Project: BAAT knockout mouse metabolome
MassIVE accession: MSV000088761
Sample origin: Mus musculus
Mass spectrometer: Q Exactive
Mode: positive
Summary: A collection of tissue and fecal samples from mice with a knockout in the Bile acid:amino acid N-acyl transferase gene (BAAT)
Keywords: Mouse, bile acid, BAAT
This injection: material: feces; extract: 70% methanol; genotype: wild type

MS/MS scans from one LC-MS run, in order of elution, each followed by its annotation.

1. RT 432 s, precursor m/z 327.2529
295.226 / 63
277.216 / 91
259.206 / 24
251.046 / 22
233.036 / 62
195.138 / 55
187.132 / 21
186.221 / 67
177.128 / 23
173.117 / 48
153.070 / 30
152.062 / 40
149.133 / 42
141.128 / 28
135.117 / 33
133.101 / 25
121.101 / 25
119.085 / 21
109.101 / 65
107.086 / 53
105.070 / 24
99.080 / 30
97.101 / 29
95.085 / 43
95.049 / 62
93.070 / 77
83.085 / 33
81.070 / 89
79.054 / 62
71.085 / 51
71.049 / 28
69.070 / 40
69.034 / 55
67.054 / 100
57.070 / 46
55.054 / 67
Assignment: C19H35O4+; most likely C19H34O4 as [M+H]+. No structure assigned. Likely class: Fatty Acyls.
Annotated peaks: 55.054 = C4H7+ | 57.070 = C4H9+ | 67.054 = C5H7+ | 69.034 = C4H5O+ | 69.070 = C5H9+ | 71.049 = C4H7O+ | 71.085 = C5H11+ | 79.054 = C6H7+ | 81.070 = C6H9+ | 83.085 = C6H11+ | 93.070 = C7H9+ | 95.049 = C6H7O+ | 95.085 = C7H11+ | 97.101 = C7H13+ | 99.080 = C6H11O+ | 105.070 = C8H9+ | 107.086 = C8H11+ | 109.101 = C8H13+ | 119.085 = C9H11+ | 121.101 = C9H13+ | 133.101 = C10H13+ (C9H22O4 lost) | 135.117 = C10H15+ (C9H20O4 lost) | 141.128 = C9H17O+ (C10H18O3 lost) | 149.133 = C11H17+ (C8H18O4 lost) | 173.117 = C9H17O3+ (C10H18O lost) | 177.128 = C12H17O+ (C7H18O3 lost) | 195.138 = C12H19O2+ (C7H16O2 lost) | 259.206 = C18H27O+ (CH8O3 lost) | 277.216 = C18H29O2+ (CH6O2 lost) | 295.226 = C18H31O3+ (CH4O lost)

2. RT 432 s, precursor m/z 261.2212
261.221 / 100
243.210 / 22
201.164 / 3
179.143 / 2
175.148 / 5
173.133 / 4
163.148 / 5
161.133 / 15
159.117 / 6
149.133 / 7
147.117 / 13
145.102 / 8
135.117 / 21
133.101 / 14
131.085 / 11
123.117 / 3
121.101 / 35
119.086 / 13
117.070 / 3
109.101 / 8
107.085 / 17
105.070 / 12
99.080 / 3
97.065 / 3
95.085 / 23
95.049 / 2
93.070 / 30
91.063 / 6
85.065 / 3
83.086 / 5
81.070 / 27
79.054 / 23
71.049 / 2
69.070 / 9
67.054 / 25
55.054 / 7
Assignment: Ion formula C18H29O+; adduct and structure open.
Annotated peaks: 55.054 = C4H7+ | 67.054 = C5H7+ (C13H22O lost) | 69.070 = C5H9+ (C13H20O lost) | 71.049 = C4H7O+ (C14H22 lost) | 79.054 = C6H7+ (C12H22O lost) | 81.070 = C6H9+ (C12H20O lost) | 83.086 = C6H11+ (C12H18O lost) | 85.065 = C5H9O+ (C13H20 lost) | 93.070 = C7H9+ (C11H20O lost) | 95.049 = C6H7O+ (C12H22 lost) | 95.085 = C7H11+ (C11H18O lost) | 97.065 = C6H9O+ (C12H20 lost) | 99.080 = C6H11O+ (C12H18 lost) | 105.070 = C8H9+ (C10H20O lost) | 107.085 = C8H11+ (C10H18O lost) | 109.101 = C8H13+ (C10H16O lost) | 117.070 = C9H9+ (C9H20O lost) | 119.086 = C9H11+ (C9H18O lost) | 121.101 = C9H13+ (C9H16O lost) | 123.117 = C9H15+ (C9H14O lost) | 131.085 = C10H11+ (C8H18O lost) | 133.101 = C10H13+ (C8H16O lost) | 135.117 = C10H15+ (C8H14O lost) | 145.102 = C11H13+ (C7H16O lost) | 147.117 = C11H15+ (C7H14O lost) | 149.133 = C11H17+ (C7H12O lost) | 159.117 = C12H15+ (C6H14O lost) | 161.133 = C12H17+ (C6H12O lost) | 163.148 = C12H19+ (C6H10O lost) | 173.133 = C13H17+ (C5H12O lost) | 175.148 = C13H19+ (C5H10O lost) | 179.143 = C12H19O+ (C6H10 lost) | 201.164 = C15H21+ (C3H8O lost) | 243.210 = C18H27+ (H2O lost) | 261.221 = C18H29O+ precursor

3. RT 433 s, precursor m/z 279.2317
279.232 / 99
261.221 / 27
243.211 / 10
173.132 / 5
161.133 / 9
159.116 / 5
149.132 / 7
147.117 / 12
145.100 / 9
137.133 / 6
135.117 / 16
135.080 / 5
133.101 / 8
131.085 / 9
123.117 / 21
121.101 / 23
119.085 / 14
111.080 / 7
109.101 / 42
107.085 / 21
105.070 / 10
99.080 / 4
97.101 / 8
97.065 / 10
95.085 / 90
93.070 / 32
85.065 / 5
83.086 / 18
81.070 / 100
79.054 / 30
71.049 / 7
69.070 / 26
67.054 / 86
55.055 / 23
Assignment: Ion formula C18H31O2+; adduct and structure open. Likely class: Fatty Acyls.
Annotated peaks: 55.055 = C4H7+ | 67.054 = C5H7+ | 69.070 = C5H9+ | 71.049 = C4H7O+ | 79.054 = C6H7+ | 81.070 = C6H9+ (C12H22O2 lost) | 83.086 = C6H11+ (C12H20O2 lost) | 85.065 = C5H9O+ (C13H22O lost) | 93.070 = C7H9+ (C11H22O2 lost) | 95.085 = C7H11+ (C11H20O2 lost) | 97.065 = C6H9O+ (C12H22O lost) | 97.101 = C7H13+ (C11H18O2 lost) | 99.080 = C6H11O+ (C12H20O lost) | 105.070 = C8H9+ (C10H22O2 lost) | 107.085 = C8H11+ (C10H20O2 lost) | 109.101 = C8H13+ (C10H18O2 lost) | 111.080 = C7H11O+ (C11H20O lost) | 119.085 = C9H11+ (C9H20O2 lost) | 121.101 = C9H13+ (C9H18O2 lost) | 123.117 = C9H15+ (C9H16O2 lost) | 131.085 = C10H11+ (C8H20O2 lost) | 133.101 = C10H13+ (C8H18O2 lost) | 135.080 = C9H11O+ (C9H20O lost) | 135.117 = C10H15+ (C8H16O2 lost) | 137.133 = C10H17+ (C8H14O2 lost) | 145.100 = C11H13+ (C7H18O2 lost) | 147.117 = C11H15+ (C7H16O2 lost) | 149.132 = C11H17+ (C7H14O2 lost) | 161.133 = C12H17+ (C6H14O2 lost) | 243.211 = C18H27+ (2 H2O lost) | 261.221 = C18H29O+ (H2O lost) | 279.232 = C18H31O2+ precursor

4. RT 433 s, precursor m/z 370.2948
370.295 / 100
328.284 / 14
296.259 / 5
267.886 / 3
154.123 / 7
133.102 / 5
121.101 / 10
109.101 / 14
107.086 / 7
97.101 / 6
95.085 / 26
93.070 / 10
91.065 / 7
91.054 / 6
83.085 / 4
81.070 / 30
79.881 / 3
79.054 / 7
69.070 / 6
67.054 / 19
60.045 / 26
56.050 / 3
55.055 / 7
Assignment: Best ion formula, uncertain: C21H40NO4+.
Annotated peaks: 55.055 = C4H7+ | 56.050 = C3H6N+ | 60.045 = C2H6NO+ | 67.054 = C5H7+ | 69.070 = C5H9+ | 79.054 = C6H7+ | 81.070 = C6H9+ | 83.085 = C6H11+ | 91.054 = C7H7+ | 93.070 = C7H9+ | 95.085 = C7H11+ | 97.101 = C7H13+ | 107.086 = C8H11+ | 109.101 = C8H13+ | 121.101 = C9H13+ | 133.102 = C10H13+ | 154.123 = C9H16NO+ | 296.259 = C18H34NO2+ (C3H6O2 lost) | 328.284 = C19H38NO3+ (C2H2O lost) | 370.295 = C21H40NO4+ precursor

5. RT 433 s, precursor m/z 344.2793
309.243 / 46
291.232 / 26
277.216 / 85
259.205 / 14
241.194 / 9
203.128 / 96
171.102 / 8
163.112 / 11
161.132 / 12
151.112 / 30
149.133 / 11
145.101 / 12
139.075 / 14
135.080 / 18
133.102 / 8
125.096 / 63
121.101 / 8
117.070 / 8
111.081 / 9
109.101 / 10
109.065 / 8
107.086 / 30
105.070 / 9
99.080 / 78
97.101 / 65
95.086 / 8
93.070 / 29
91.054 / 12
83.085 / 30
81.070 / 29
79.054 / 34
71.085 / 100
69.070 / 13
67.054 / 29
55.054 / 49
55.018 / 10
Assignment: Ion formula C19H38NO4+; adduct and structure open. Likely class: Fatty Acyls.
Annotated peaks: 55.018 = C3H3O+ | 55.054 = C4H7+ | 67.054 = C5H7+ | 69.070 = C5H9+ | 71.085 = C5H11+ | 79.054 = C6H7+ | 81.070 = C6H9+ | 83.085 = C6H11+ | 91.054 = C7H7+ | 93.070 = C7H9+ | 95.086 = C7H11+ | 97.101 = C7H13+ | 99.080 = C6H11O+ | 105.070 = C8H9+ | 107.086 = C8H11+ | 109.065 = C7H9O+ | 109.101 = C8H13+ | 111.081 = C7H11O+ | 117.070 = C9H9+ | 121.101 = C9H13+ | 125.096 = C8H13O+ | 133.102 = C10H13+ | 135.080 = C9H11O+ | 139.075 = C8H11O2+ | 145.101 = C11H13+ (C8H25NO4 lost) | 149.133 = C11H17+ (C8H21NO4 lost) | 151.112 = C10H15O+ (C9H23NO3 lost) | 161.132 = C12H17+ (C7H21NO4 lost) | 163.112 = C11H15O+ (C8H23NO3 lost) | 171.102 = C9H15O3+ (C10H23NO lost) | 203.128 = C10H19O4+ (C9H19N lost) | 277.216 = C18H29O2+ (CH9NO2 lost) | 291.232 = C19H31O2+ (2 H2O + NH3 lost) | 309.243 = C19H33O3+ (H2O + NH3 lost)
